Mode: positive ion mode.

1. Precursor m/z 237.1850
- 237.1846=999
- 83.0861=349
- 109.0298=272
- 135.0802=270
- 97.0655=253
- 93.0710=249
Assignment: The ion is C15H25O2+. Eluted at 1300 s. CE 25.
Peak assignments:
237.1846 C15H25O2+ precursor
135.0802 C9H11O+
109.0298 C6H5O2+
97.0655 C6H9O+
93.0710 C7H9+
83.0861 C6H11+
Chance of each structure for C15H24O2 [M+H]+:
Davanone D, C=CC1(C)CCC(C(C)C(=O)CC=C(C)C)O1, p=0.42
C=CC1(C)CCC(C(C)C(=O)C=CC(C)C)O1, p=0.09
C=CC1(C)CCC(C(C)C(=O)C(C)(C)C=C)O1, p=0.09
none of these, p=0.40

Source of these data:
Instrument: Thermo Q Exactive Orbitrap
Method: positive ion mode
Run type: pooled QC
Sample: material: Renal cancer cells (RCC4); chromatography: Reversed phase; ACQUITY UPLC CSH C18 (150 x 2.1mm,1.7um); sample source: Renal cancer cells (RCC4) Factor Value[Ion
Data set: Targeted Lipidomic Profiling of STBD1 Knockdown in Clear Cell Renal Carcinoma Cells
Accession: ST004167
